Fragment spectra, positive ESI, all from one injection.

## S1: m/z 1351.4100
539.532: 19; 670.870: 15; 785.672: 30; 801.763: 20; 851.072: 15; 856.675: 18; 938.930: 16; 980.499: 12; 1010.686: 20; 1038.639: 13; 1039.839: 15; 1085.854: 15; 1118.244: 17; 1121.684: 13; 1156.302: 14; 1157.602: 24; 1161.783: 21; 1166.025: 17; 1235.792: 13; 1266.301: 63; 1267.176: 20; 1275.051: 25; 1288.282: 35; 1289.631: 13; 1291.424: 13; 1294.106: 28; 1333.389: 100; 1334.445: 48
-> Unassigned. It comes off at 1440 s.

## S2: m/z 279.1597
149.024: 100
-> Ion C16H23O4+, likely [M+H]+ of C16H22O4; structure open. Class: Benzene and substituted derivatives. Estimated probability 0.95. It comes off at 1494 s.
Possible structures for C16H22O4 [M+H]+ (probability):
- 0.25 Diisobutyl phthalate, CC(C)COC(=O)c1ccccc1C(=O)OCC(C)C
- 0.06 Dibutyl phthalate, CCCCOC(=O)c1ccccc1C(=O)OCCCC
- 0.05 Octyl hydrogen phthalate, CCCCCCCCOC(=O)c1ccccc1C(=O)O
- 0.64 none of these
Peaks:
- 149.024 C8H5O3+ loss of C8H18O

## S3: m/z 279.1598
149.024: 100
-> Ion C16H23O4+, likely [M+H]+ of C16H22O4; structure open. Class: Benzene and substituted derivatives. Estimated probability 0.93. It comes off at 1547 s.
Possible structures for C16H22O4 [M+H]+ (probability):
- 0.26 Diisobutyl phthalate, CC(C)COC(=O)c1ccccc1C(=O)OCC(C)C
- 0.06 Octyl hydrogen phthalate, CCCCCCCCOC(=O)c1ccccc1C(=O)O
- 0.06 Dibutyl phthalate, CCCCOC(=O)c1ccccc1C(=O)OCCCC
- 0.62 none of these
Peaks:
- 149.024 C8H5O3+ loss of C8H18O

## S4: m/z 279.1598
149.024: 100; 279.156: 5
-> Ion C16H23O4+, likely [M+H]+ of C16H22O4; structure open. Estimated probability 0.95. It comes off at 1557 s.
Possible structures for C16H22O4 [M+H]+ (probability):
- 0.27 Diisobutyl phthalate, CC(C)COC(=O)c1ccccc1C(=O)OCC(C)C
- 0.06 Octyl hydrogen phthalate, CCCCCCCCOC(=O)c1ccccc1C(=O)O
- 0.06 Dibutyl phthalate, CCCCOC(=O)c1ccccc1C(=O)OCCCC
- 0.61 none of these
Peaks:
- 149.024 C8H5O3+ loss of C8H18O
- 279.156 C16H23O4+ precursor

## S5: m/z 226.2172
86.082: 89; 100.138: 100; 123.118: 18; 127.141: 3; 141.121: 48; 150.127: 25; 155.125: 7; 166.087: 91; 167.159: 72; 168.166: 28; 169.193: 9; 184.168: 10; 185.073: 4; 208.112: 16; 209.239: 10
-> Unknown. It comes off at 1568 s.

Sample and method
Organism or sample type: Homo sapiens
Acquired on: LTQ Velos ETD
Study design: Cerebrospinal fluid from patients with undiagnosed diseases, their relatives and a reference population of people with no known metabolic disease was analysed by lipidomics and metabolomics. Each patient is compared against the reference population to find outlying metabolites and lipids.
Method: LC-MS/MS lipidomics, positive mode
Material: cerebrospinal fluid
Clinical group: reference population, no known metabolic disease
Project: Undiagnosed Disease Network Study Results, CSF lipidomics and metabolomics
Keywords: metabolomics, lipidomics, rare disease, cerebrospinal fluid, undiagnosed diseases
